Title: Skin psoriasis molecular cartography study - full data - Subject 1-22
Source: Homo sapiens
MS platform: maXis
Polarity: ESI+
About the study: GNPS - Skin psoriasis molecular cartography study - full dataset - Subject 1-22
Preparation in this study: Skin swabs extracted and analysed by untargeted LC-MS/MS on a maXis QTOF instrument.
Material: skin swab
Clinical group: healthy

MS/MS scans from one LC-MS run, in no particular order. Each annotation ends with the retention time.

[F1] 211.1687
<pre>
211.1686 (1000) = precursor
194.1590 (94)
193.1583 (703) = C13H21O+ (H2O lost)
176.1529 (160)
175.1483 (455) = C13H19+ (2 H2O lost)
153.1295 (52)
149.1337 (107)
137.0953 (157) = C9H13O+ (C4H10O lost)
136.1175 (79)
135.1163 (451) = C10H15+ (C3H8O2 lost)
133.1009 (92) = C10H13+ (C3H10O2 lost)
123.0797 (56) = C8H11O+ (C5H12O lost)
121.1019 (102) = C9H13+ (C4H10O2 lost)
119.0835 (149)
109.1016 (390) = C8H13+
107.0852 (109) = C8H11+
105.0717 (52)
95.0854 (181) = C7H11+
</pre>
The ion is C13H23O2+. Estimated probability 1.00. Retention time: 3.7 min.

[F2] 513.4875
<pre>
511.4454 (32)
511.3482 (79)
494.4123 (45)
493.4043 (44)
453.3387 (116)
275.2584 (106) = C16H35O3+
263.1667 (50)
258.2531 (162)
257.2472 (712) = C16H33O2+
240.2388 (134)
239.2369 (1000) = C16H31O+
229.1940 (31)
221.2252 (46) = C16H29+
185.1343 (36)
125.1320 (33)
123.1179 (68)
109.1011 (57) = C8H13+
95.0854 (157) = C7H11+
</pre>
The ion is C32H65O4+. Estimated probability 0.96. Retention time: 7.5 min.

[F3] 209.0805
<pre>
209.0795 (1000) = precursor
192.0747 (20)
191.0680 (169)
181.0858 (49) = C10H13O3+ (CO lost)
181.0443 (30)
177.0532 (229) = C10H9O3+ (CH4O lost)
166.0620 (25) = C9H10O3+•
163.0384 (30) = C9H7O3+ (C2H6O lost)
145.0291 (41) = C9H5O2+ (C2H8O2 lost)
138.0973 (24)
134.1031 (19)
125.0558 (22)
121.0689 (34)
117.0292 (19)
107.0825 (21)
103.0564 (43)
93.0694 (19) = C7H9+
89.0427 (20)
</pre>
The ion is C11H13O4+. Estimated probability 1.00. Retention time: 3.2 min.

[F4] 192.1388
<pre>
192.1379 (1000) = precursor
175.0773 (97)
125.0960 (47) = C8H13O+ (C4H5N lost)
119.0485 (153) = C8H7O+ (C4H11N lost)
118.0736 (67)
</pre>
The ion is C12H18NO+. Estimated probability 0.92. Retention time: 4.3 min.

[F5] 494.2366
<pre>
317.1599 (59)
316.1610 (187)
315.1574 (1000) = C19H23O4+
313.0945 (133)
297.1458 (623) = C19H21O3+
257.1310 (66)
235.0865 (66)
229.0543 (55)
191.1053 (287) = C12H15O2+
177.0909 (117) = C11H13O2+
170.9982 (59)
167.0684 (72)
165.0887 (59)
153.0524 (62)
151.0372 (356)
133.0625 (187)
107.0481 (470) = C7H7O+
105.0686 (155)
</pre>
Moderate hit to 1,7-bis(4-hydroxyphenyl)-5-[(2R,3R,4S,5S,6R)-3,4,5-trihydroxy-6-(hydroxymethyl)oxan-2-yl]oxyheptan-3-one, O=C(CCc1ccc(O)cc1)CC(CCc1ccc(O)cc1)OC1OC(CO)C(O)C(O)C1O; C25H32O9 as [M+NH4]+. The formula is firmer than the structure. Retention time: 3.4 min.

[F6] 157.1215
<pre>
157.1227 (1000) = precursor
139.1481 (36)
139.1118 (176) = C9H15O+ (H2O lost)
130.0031 (29)
121.1001 (99) = C9H13+ (2 H2O lost)
115.9609 (32)
113.0942 (10)
101.0562 (35)
99.0794 (33) = C6H11O+ (C3H6O lost)
97.1023 (75)
97.0648 (54) = C6H9O+ (C3H8O lost)
95.0847 (92) = C7H11+ (C2H6O2 lost)
87.0422 (30)
83.0490 (40) = C5H7O+ (C4H10O lost)
81.0752 (21)
</pre>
Ion C9H17O2+, likely [M+H]+ of C9H16O2; structure open. Estimated probability 0.93. Retention time: 3.9 min.
Possible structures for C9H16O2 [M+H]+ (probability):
  Delta-nonalactone, CCCCC1CCCC(=O)O1 0.31
  -Nonanolactone, CCCCCC1CCC(=O)O1 0.10
  3-Methyl-4-octanolide, CCCCC1OC(=O)CC1C 0.03
  other 0.56

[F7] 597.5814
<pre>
595.3894 (36)
442.3354 (29)
441.3361 (97)
315.1581 (73)
300.3001 (29)
299.2960 (38)
276.2536 (32)
275.2564 (251) = C16H35O3+
259.2549 (37)
258.2510 (264)
258.2076 (25)
257.2468 (1000) = C16H33O2+
173.1517 (25)
112.0821 (29)
109.1013 (39)
106.0781 (35)
97.0697 (30)
87.0429 (24)
</pre>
The ion is C38H77O4+. Estimated probability 1.00. Retention time: 8.8 min.
Possible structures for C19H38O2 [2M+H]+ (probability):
  Isopropyl palmitate, CCCCCCCCCCCCCCCC(=O)OC(C)C 0.22
  other 0.78

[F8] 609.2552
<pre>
607.2319 (77)
411.1870 (94) = C17H31O11+
363.1746 (74)
321.1411 (201)
315.1647 (271) = C12H27O9+
303.1470 (100)
298.1545 (168)
297.1496 (1000) = C19H21O3+
283.1515 (72) = C15H23O5+
280.1387 (178)
279.1377 (574) = C19H19O2+
261.1280 (171) = C19H17O+
251.1230 (76)
249.1011 (68)
237.0919 (182) = C16H13O2+
221.0993 (65)
199.0759 (82) = C13H11O2+
115.0440 (65)
</pre>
The ion is C30H41O13+. Estimated probability 0.91. Retention time: 2.9 min.

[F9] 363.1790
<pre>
345.1419 (77)
328.1685 (85)
327.1603 (488) = C20H23O4+ (2 H2O lost)
295.1312 (554) = C19H19O3+ (CH8O3 lost)
203.1054 (75) = C13H15O2+
190.0991 (90)
189.0901 (145) = C12H13O2+
175.0736 (98)
167.0669 (95)
165.0895 (93) = C10H13O2+
163.0762 (576) = C10H11O2+
151.0714 (149)
145.0663 (81)
137.0587 (1000) = C8H9O2+
135.0829 (170)
133.0645 (191) = C9H9O+
131.0489 (90) = C9H7O+
94.0373 (82)
</pre>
The ion is C20H27O6+. Estimated probability 1.00. Retention time: 3.1 min.

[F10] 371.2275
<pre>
371.2270 (1000)
369.2235 (42)
329.2085 (44)
317.1186 (48)
284.1788 (44)
283.3229 (49)
283.1729 (51) = C12H27O7+ (C4H8O2 lost)
269.0697 (55)
266.1637 (55)
265.1610 (90)
221.1376 (118) = C10H21O5+
209.0752 (59)
179.1234 (47)
177.1112 (115) = C8H17O4+
134.0873 (45)
133.0845 (379) = C6H13O3+
90.0636 (45)
89.0596 (263) = C4H9O2+
</pre>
The ion is C16H35O9+. Estimated probability 0.98. Retention time: 2.6 min.

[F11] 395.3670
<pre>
395.3670 (1000) = precursor
393.2958 (63)
287.2653 (37)
255.2098 (56) = C19H27+
241.1946 (49) = C18H25+
213.1646 (38) = C16H21+
189.1642 (36) = C14H21+
173.1328 (37) = C13H17+
171.1159 (36) = C13H15+
159.1152 (109)
147.1163 (57) = C11H15+
145.1016 (139) = C11H13+
133.0981 (40)
123.1157 (32) = C9H15+
111.1169 (32) = C8H15+
107.0841 (37) = C8H11+
95.0846 (42) = C7H11+
91.0548 (36) = C7H7+
</pre>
The ion is C29H47+. Estimated probability 0.96. Retention time: 8.3 min.
Possible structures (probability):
  CCC(C=CC(C)C1CCC2C3CC=C4CC=CCC4(C)C3CCC12C)C(C)C as [M+H]+ 0.11
  CCC(CCC(C)C1CCC2C3CC=C4CC(O)CCC4(C)C3CC(O)C12C)C(C)C as [M+H-2H2O]+ 0.04
  Ikshusterol, CCC(CCC(C)C1CCC2C3C(O)C=C4CC(O)CCC4(C)C3CCC12C)C(C)C as [M+H-2H2O]+ 0.04
  other 0.81
